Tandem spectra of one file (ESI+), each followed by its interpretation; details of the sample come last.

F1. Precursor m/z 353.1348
289.1170[135] "C15H17N2O4+ loss of CH2O2 + H2O"
291.1339[88] "C15H19N2O4+ loss of CH2O3"
307.1282[193] "C15H19N2O5+ loss of CH2O2"
317.1107[93]
321.1089[92] "C15H17N2O6+ loss of CH4O"
335.0847[104]
335.1244[476] "C16H19N2O6+ loss of H2O"
335.1604[133]
336.1116[120]
353.1347[999] "C16H21N2O7+ (precursor)"
Best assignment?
Tentative composition C16H21N2O7+. Confidence 0.52. Eluted at 115 s.

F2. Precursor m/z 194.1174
120.0807[22] "C8H10N+ loss of C3H6O2"
121.0887[38] "C8H11N+•"
134.0964[45] "C9H12N+ loss of C2H4O2"
135.0441[101] "C8H7O2+ loss of C3H9N"
147.1169[73]
148.1122[21] "C10H14N+ loss of CH2O2"
162.0914[231] "C10H12NO+ loss of CH4O"
176.0701[25]
176.1067[85] "C11H14NO+ loss of H2O"
194.1174[999] "C11H16NO2+ (precursor)"
Best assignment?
The ion is C11H16NO2+. Confidence 1.00. Eluted at 114 s.

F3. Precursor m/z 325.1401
237.0873[83] "C11H13N2O4+ loss of C4H8O2"
262.1068[57] "C14H16NO4+ loss of CH5NO2"
265.1190[55] "C13H17N2O4+ loss of C2H4O2"
279.1344[120] "C14H19N2O4+ loss of CH2O2"
289.1185[131] "C15H17N2O4+ loss of 2 H2O"
307.0923[78]
307.1288[300] "C15H19N2O5+ loss of H2O"
307.1653[58]
308.1150[89]
325.1407[999] "C15H21N2O6+ (precursor)"
What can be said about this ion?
The ion is C15H21N2O6+. Confidence 0.99. Eluted at 117 s.

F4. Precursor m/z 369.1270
287.0951[129]
291.0964[174] "C14H15N2O5+ loss of C2H6O3"
305.1118[231] "C15H17N2O5+ loss of CH2O2 + H2O"
323.1223[271] "C15H19N2O6+ loss of CH2O2"
333.1055[273]
351.1184[728] "C16H19N2O7+ loss of H2O"
351.1573[282]
352.1057[176]
352.1429[154]
369.1288[999] "C16H21N2O8+ (precursor)"
Annotation?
The ion is C16H21N2O8+. Confidence 0.94. Eluted at 118 s.

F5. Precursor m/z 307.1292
159.0802[26] "C11H11O+ loss of C4H8N2O4"
201.0907[22] "C13H13O2+ loss of C2H6N2O3"
247.1095[33]
261.0861[24] "C13H13N2O4+ loss of C2H6O"
261.1228[48] "C14H17N2O3+ loss of CH2O2"
289.0820[41]
289.1190[162] "C15H17N2O4+ loss of H2O"
289.1536[42]
290.1039[38] "C15H16NO5+ loss of NH3"
307.1303[999] "C15H19N2O5+ (precursor)"
What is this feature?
Tentative composition C15H19N2O5+. Confidence 0.81. Eluted at 99 s.

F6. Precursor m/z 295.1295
188.1069[49] "C12H14NO+ loss of C2H5NO4"
231.1132[46] "C13H15N2O2+ loss of CH2O2 + H2O"
232.0976[42] "C13H14NO3+ loss of CH5NO2"
233.1283[54] "C13H17N2O2+ loss of CH2O3"
249.1241[85] "C13H17N2O3+ loss of CH2O2"
277.0828[54]
277.1191[280] "C14H17N2O4+ loss of H2O"
277.1543[102]
278.1010[54]
295.1302[999] "C14H19N2O5+ (precursor)"
Identity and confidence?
The ion is C14H19N2O5+. Confidence 1.00. Eluted at 115 s.

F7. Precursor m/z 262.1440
88.0758[29] "C4H10NO+ loss of C11H10O2"
132.0658[36] "C5H10NO3+ loss of C10H10"
156.1024[12] "C8H14NO2+ loss of C7H6O"
188.1283[28]
216.1031[16] "C13H14NO2+ loss of C2H6O"
216.1385[14] "C14H18NO+ loss of CH2O2"
230.1023[15]
244.0966[15]
244.1344[39] "C15H18NO2+ loss of H2O"
262.1444[999] "C15H20NO3+ (precursor)"
Identity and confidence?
Tentative composition C15H20NO3+. Confidence 0.78. Eluted at 104 s.

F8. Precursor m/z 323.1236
247.1439[49]
259.1107[55]
261.1233[50] "C14H17N2O3+ loss of CH2O3"
277.1181[127] "C14H17N2O4+ loss of CH2O2"
287.1019[59] "C15H15N2O4+ loss of 2 H2O"
291.0977[60] "C14H15N2O5+ loss of CH4O"
305.1134[268] "C15H17N2O5+ loss of H2O"
305.1495[150]
306.1379[53]
323.1243[999] "C15H19N2O6+ (precursor)"
What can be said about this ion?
The ion is C15H19N2O6+. Confidence 0.99. Eluted at 120 s.

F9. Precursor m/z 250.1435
162.0910[14] "C10H12NO+ loss of C4H8O2"
176.1065[33] "C11H14NO+ loss of C3H6O2"
190.1231[22] "C12H16NO+ loss of C2H4O2"
204.1019[36] "C12H14NO2+ loss of C2H6O"
204.1390[17] "C13H18NO+ loss of CH2O2"
208.0973[20] "C11H14NO3+ loss of C3H6"
218.0806[37]
232.0959[53]
232.1327[62] "C14H18NO2+ loss of H2O"
250.1441[999] "C14H20NO3+ (precursor)"
Best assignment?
The ion is C14H20NO3+. Confidence 0.98. Eluted at 112 s.

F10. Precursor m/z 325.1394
124.0759[36] "C7H10NO+"
261.1223[64] "C14H17N2O3+ loss of CH2O2 + H2O"
279.0984[70] "C13H15N2O5+ loss of C2H6O"
279.1315[78]
289.1195[50] "C15H17N2O4+ loss of 2 H2O"
307.0931[98]
307.1284[195] "C15H19N2O5+ loss of H2O"
307.1656[66]
308.1180[72]
325.1412[999] "C15H21N2O6+ (precursor)"
Annotation?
The ion is C15H21N2O6+. Confidence 0.99. Eluted at 90 s.

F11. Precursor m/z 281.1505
110.0601[11] "C6H8NO+ loss of C8H13NO3"
219.1140[14] "C12H15N2O2+ loss of C2H6O2"
221.1292[14] "C12H17N2O2+ loss of C2H4O2"
235.1105[23]
245.1287[194] "C14H17N2O2+ loss of 2 H2O"
249.0872[16]
263.1033[41]
263.1393[225] "C14H19N2O3+ loss of H2O"
264.1244[17] "C14H18NO4+ loss of NH3"
281.1507[999] "C14H21N2O4+ (precursor)"
What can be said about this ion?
The ion is C14H21N2O4+. Confidence 0.99. Eluted at 112 s.
Structure candidates for C14H20N2O4 [M+H]+, most likely first: NCCCC(NC(Cc1ccccc1)C(=O)O)C(=O)O (0.16); 2,5-bis(propylamino)terephthalic acid, CCCNc1cc(C(=O)O)c(NCCC)cc1C(=O)O (0.09); something else (0.75)

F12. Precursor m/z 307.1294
124.0757[24] "C7H10NO+ loss of C8H9NO4"
219.1132[25] "C12H15N2O2+ loss of C3H4O3"
245.1288[38] "C14H17N2O2+ loss of CH2O3"
261.1232[51] "C14H17N2O3+ loss of CH2O2"
263.1395[55] "C14H19N2O3+ loss of CO2"
289.0832[32]
289.1183[160] "C15H17N2O4+ loss of H2O"
289.1541[74]
290.1041[30]
307.1301[999] "C15H19N2O5+ (precursor)"
Best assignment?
The ion is C15H19N2O5+. Confidence 1.00. Eluted at 119 s.

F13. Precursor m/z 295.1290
205.0985[33]
219.0569[33]
249.1243[81] "C13H17N2O3+ loss of CH2O2"
259.1098[38]
263.1050[49]
277.0815[44]
277.1187[226] "C14H17N2O4+ loss of H2O"
277.1537[58]
278.1049[39]
295.1303[999] "C14H19N2O5+ (precursor)"
Best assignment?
The ion is C14H19N2O5+. Confidence 0.94. Eluted at 99 s.

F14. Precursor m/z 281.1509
219.1497[14] "C13H19N2O+ loss of CH2O3"
220.0976[13] "C12H14NO3+ loss of C2H7NO"
221.1293[18] "C12H17N2O2+ loss of C2H4O2"
235.1085[23] "C12H15N2O3+ loss of C2H6O"
236.1284[19] "C13H18NO3+ loss of CH3NO"
245.1289[154] "C14H17N2O2+ loss of 2 H2O"
263.1034[55]
263.1394[168] "C14H19N2O3+ loss of H2O"
264.1244[18] "C14H18NO4+ loss of NH3"
281.1513[999] "C14H21N2O4+ (precursor)"
Best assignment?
The ion is C14H21N2O4+. Confidence 0.99. Eluted at 105 s.
Structure candidates for C14H20N2O4 [M+H]+, most likely first: NCCCC(NC(Cc1ccccc1)C(=O)O)C(=O)O (0.15); 2,5-bis(propylamino)terephthalic acid, CCCNc1cc(C(=O)O)c(NCCC)cc1C(=O)O (0.09); something else (0.76)

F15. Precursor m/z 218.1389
88.0758[999] "C4H10NO+ loss of C6H10O3"
95.0492[149] "C6H7O+ loss of C4H13NO3"
109.0649[160] "C7H9O+ loss of C3H11NO3"
183.1016[45] "C10H15O3+ loss of H2O + NH3"
Annotation?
The ion is C10H20NO4+. Confidence 1.00. Eluted at 117 s.

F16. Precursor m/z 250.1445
113.0597[23] "C6H9O2+ loss of C8H11NO"
176.1075[30] "C11H14NO+ loss of C3H6O2"
190.0863[24] "C11H12NO2+ loss of C3H8O"
190.1231[22] "C12H16NO+ loss of C2H4O2"
204.1025[33] "C12H14NO2+ loss of C2H6O"
204.1390[22] "C13H18NO+ loss of CH2O2"
206.1175[23] "C12H16NO2+ loss of C2H4O"
232.0954[47]
232.1339[66] "C14H18NO2+ loss of H2O"
250.1442[999] "C14H20NO3+ (precursor)"
Identity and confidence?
The ion is C14H20NO3+. Confidence 1.00. Eluted at 101 s.

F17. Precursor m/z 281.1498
221.1285[13] "C12H17N2O2+ loss of C2H4O2"
235.1092[12]
245.1288[248] "C14H17N2O2+ loss of 2 H2O"
263.1046[22]
263.1393[208] "C14H19N2O3+ loss of H2O"
264.1237[23] "C14H18NO4+ loss of NH3"
281.1499[999] "C14H21N2O4+ (precursor)"
Which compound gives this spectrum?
The ion is C14H21N2O4+. Confidence 0.99. Eluted at 120 s.

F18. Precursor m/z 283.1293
97.0763[74] "C5H9N2+ loss of C8H10O5"
176.0707[316] "C10H10NO2+ loss of C3H9NO3"
221.1288[47] "C12H17N2O2+ loss of CH2O3"
222.0758[240] "C11H12NO4+ loss of C2H7NO"
237.1233[64] "C12H17N2O3+ loss of CH2O2"
239.0616[51]
265.0863[47]
265.1188[208] "C13H17N2O4+ loss of H2O"
265.1545[62]
283.1300[999] "C13H19N2O5+ (precursor)"
What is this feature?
The ion is C13H19N2O5+. Confidence 0.98. Eluted at 93 s.

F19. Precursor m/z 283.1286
136.0759[53] "C8H10NO+ loss of C5H9NO4"
176.0706[252] "C10H10NO2+ loss of C3H9NO3"
220.0972[62] "C12H14NO3+ loss of CH5NO2"
222.0763[211] "C11H12NO4+ loss of C2H7NO"
237.1245[70] "C12H17N2O3+ loss of CH2O2"
238.1075[77] "C12H16NO4+ loss of CH3NO"
247.1086[51] "C13H15N2O3+ loss of 2 H2O"
265.1185[203] "C13H17N2O4+ loss of H2O"
265.1540[99]
283.1303[999] "C13H19N2O5+ (precursor)"
What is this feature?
The ion is C13H19N2O5+. Confidence 0.98. Eluted at 98 s.

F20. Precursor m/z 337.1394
273.1225[38] "C15H17N2O3+ loss of CH2O2 + H2O"
291.0968[54] "C14H15N2O5+ loss of C2H6O"
291.1336[61] "C15H19N2O4+ loss of CH2O2"
301.1165[48]
305.1146[34] "C15H17N2O5+ loss of CH4O"
319.0925[77]
319.1292[172] "C16H19N2O5+ loss of H2O"
319.1657[71]
320.1206[41]
337.1404[999] "C16H21N2O6+ (precursor)"
What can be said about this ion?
The ion is C16H21N2O6+. Confidence 0.99. Eluted at 109 s.

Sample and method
Source given for the study: environmental samples
Instrument: Q Exactive
Material: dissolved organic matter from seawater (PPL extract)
Extract: solid phase extraction (PPL), methanol
Setting: Station M
Method: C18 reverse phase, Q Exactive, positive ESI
Study: Lab ETNP 2017 and 2018
Keywords: DOM, marine metabolomes
